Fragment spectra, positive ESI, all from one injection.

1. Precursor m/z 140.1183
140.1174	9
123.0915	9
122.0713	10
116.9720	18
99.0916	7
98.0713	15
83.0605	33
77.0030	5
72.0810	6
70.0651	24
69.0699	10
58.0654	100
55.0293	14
C7H14N3+; most likely C7H13N3 as [M+H]+. No structure assigned. Estimated probability 0.96. Retention time: 596 s.
Peak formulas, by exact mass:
140.1174 precursor
123.0915 C7H11N2+ (NH3 lost)
99.0916 C5H11N2+ (C2H3N lost)
98.0713 C4H8N3+ (C3H6 lost)
83.0605 C4H7N2+ (C3H7N lost)
72.0810 C4H10N+ (C3H4N2 lost)
70.0651 C4H8N+ (C3H6N2 lost)
69.0699 C5H9+ (C2H5N3 lost)
58.0654 C3H8N+ (C4H6N2 lost)
55.0293 C2H3N2+ (C5H11N lost)
Chance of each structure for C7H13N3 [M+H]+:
Triazabicyclodecene, C1CN=C2NCCCN2C1: 23%
none of these: 77%

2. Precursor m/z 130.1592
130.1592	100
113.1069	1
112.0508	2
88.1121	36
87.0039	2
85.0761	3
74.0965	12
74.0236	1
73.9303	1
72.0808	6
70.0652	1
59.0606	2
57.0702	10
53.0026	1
Composition C8H20N+; not identified further. Class: Organonitrogen compounds. Estimated probability 1.00. Retention time: 594 s.
Peak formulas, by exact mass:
130.1592 precursor
88.1121 C5H14N+ (C3H6 lost)
74.0965 C4H12N+ (C4H8 lost)
72.0808 C4H10N+ (C4H10 lost)
57.0702 C4H9+ (C4H11N lost)

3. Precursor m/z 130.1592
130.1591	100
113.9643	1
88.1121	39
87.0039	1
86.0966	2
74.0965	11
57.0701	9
Composition C8H20N+; not identified further. Class: Organonitrogen compounds. Estimated probability 1.00. Retention time: 590 s.
Peak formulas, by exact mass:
130.1591 precursor
88.1121 C5H14N+ (C3H6 lost)
86.0966 C5H12N+ (C3H8 lost)
74.0965 C4H12N+ (C4H8 lost)
57.0701 C4H9+ (C4H11N lost)

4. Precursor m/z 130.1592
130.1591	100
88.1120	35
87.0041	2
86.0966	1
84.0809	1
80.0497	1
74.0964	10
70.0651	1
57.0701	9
Composition C8H20N+; not identified further. Class: Organonitrogen compounds. Estimated probability 1.00. Retention time: 597 s.
Peak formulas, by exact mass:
130.1591 precursor
88.1120 C5H14N+ (C3H6 lost)
86.0966 C5H12N+ (C3H8 lost)
74.0964 C4H12N+ (C4H8 lost)
57.0701 C4H9+ (C4H11N lost)

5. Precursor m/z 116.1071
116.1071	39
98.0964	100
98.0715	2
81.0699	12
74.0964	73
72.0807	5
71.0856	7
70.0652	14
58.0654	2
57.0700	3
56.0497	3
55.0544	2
Composition C6H14NO+; not identified further. Estimated probability 1.00. Retention time: 595 s.
Peak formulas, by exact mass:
116.1071 precursor
98.0964 C6H12N+ (H2O lost)
81.0699 C6H9+ (H2O + NH3 lost)
74.0964 C4H12N+ (C2H2O lost)
72.0807 C4H10N+ (C2H4O lost)
71.0856 C5H11+ (CH3NO lost)
70.0652 C4H8N+ (C2H6O lost)

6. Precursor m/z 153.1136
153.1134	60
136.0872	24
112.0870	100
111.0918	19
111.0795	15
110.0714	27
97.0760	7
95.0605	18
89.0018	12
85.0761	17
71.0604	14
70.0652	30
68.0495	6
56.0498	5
Composition C7H13N4+; not identified further. Estimated probability 1.00. Retention time: 596 s.
Peak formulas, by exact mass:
153.1134 precursor
136.0872 C7H10N3+ (NH3 lost)
112.0870 C5H10N3+ (C2H3N lost)
111.0918 C6H11N2+ (CH2N2 lost)
110.0714 C5H8N3+ (C2H5N lost)
97.0760 C5H9N2+ (C2H4N2 lost)
95.0605 C5H7N2+ (C2H6N2 lost)
85.0761 C4H9N2+ (C3H4N2 lost)
71.0604 C3H7N2+ (C4H6N2 lost)
70.0652 C4H8N+ (C3H5N3 lost)
68.0495 C4H6N+ (C3H7N3 lost)
56.0498 C3H6N+ (C4H7N3 lost)

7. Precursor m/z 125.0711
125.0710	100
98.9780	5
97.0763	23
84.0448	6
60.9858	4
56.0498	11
C6H9N2O+; most likely C6H8N2O as [M+H]+. No structure assigned. Estimated probability 0.94. Retention time: 599 s.
Peak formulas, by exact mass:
125.0710 precursor
97.0763 C5H9N2+ (CO lost)
84.0448 C4H6NO+ (C2H3N lost)
56.0498 C3H6N+ (C3H3NO lost)
Chance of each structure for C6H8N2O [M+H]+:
2-methyl-5,6-dihydro-4H-pyrrolo[3,2-d][1,3]oxazole, Cc1nc2c(o1)NCC2: 33%
2,5-dimethyl-5H-pyrimidin-4-one, CC1=NC(=O)C(C)C=N1: 9%
2-ethyl-5-methylimidazol-4-one, CCC1=NC(=O)C(C)=N1: 5%
none of these: 53%

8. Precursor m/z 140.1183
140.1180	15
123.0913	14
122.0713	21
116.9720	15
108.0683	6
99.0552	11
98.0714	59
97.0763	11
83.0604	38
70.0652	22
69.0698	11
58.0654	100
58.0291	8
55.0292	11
C7H14N3+; most likely C7H13N3 as [M+H]+. No structure assigned. Estimated probability 0.95. Retention time: 592 s.
Peak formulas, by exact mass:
140.1180 precursor
123.0913 C7H11N2+ (NH3 lost)
98.0714 C4H8N3+ (C3H6 lost)
97.0763 C5H9N2+ (C2H5N lost)
83.0604 C4H7N2+ (C3H7N lost)
70.0652 C4H8N+ (C3H6N2 lost)
69.0698 C5H9+ (C2H5N3 lost)
58.0654 C3H8N+ (C4H6N2 lost)
55.0292 C2H3N2+ (C5H11N lost)
Chance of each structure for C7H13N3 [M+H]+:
Triazabicyclodecene, C1CN=C2NCCCN2C1: 23%
none of these: 77%

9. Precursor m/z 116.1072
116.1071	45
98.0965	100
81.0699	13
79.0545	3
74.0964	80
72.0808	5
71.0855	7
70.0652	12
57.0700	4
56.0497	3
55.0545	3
Composition C6H14NO+; not identified further. Estimated probability 1.00. Retention time: 599 s.
Peak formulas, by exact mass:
116.1071 precursor
98.0965 C6H12N+ (H2O lost)
81.0699 C6H9+ (H2O + NH3 lost)
74.0964 C4H12N+ (C2H2O lost)
72.0808 C4H10N+ (C2H4O lost)
71.0855 C5H11+ (CH3NO lost)
70.0652 C4H8N+ (C2H6O lost)
57.0700 C4H9+ (C2H5NO lost)

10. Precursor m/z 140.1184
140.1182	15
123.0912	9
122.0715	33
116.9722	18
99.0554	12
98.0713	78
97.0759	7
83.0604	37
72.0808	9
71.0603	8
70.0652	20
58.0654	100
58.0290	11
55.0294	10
C7H14N3+; most likely C7H13N3 as [M+H]+. No structure assigned. Estimated probability 0.95. Retention time: 599 s.
Peak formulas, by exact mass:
140.1182 precursor
123.0912 C7H11N2+ (NH3 lost)
98.0713 C4H8N3+ (C3H6 lost)
97.0759 C5H9N2+ (C2H5N lost)
83.0604 C4H7N2+ (C3H7N lost)
72.0808 C4H10N+ (C3H4N2 lost)
71.0603 C3H7N2+ (C4H7N lost)
70.0652 C4H8N+ (C3H6N2 lost)
58.0654 C3H8N+ (C4H6N2 lost)
55.0294 C2H3N2+ (C5H11N lost)
Chance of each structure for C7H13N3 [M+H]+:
Triazabicyclodecene, C1CN=C2NCCCN2C1: 23%
none of these: 77%

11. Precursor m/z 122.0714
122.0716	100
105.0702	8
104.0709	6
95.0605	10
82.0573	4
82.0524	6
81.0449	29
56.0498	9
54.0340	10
Composition C6H8N3+; not identified further. Estimated probability 1.00. Retention time: 593 s.
Peak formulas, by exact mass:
122.0716 precursor
95.0605 C5H7N2+ (HCN lost)
81.0449 C4H5N2+ (C2H3N lost)
56.0498 C3H6N+ (C3H2N2 lost)
54.0340 C3H4N+ (C3H4N2 lost)

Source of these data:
Species: Mus musculus
Mass spectrometer: Q Exactive
Data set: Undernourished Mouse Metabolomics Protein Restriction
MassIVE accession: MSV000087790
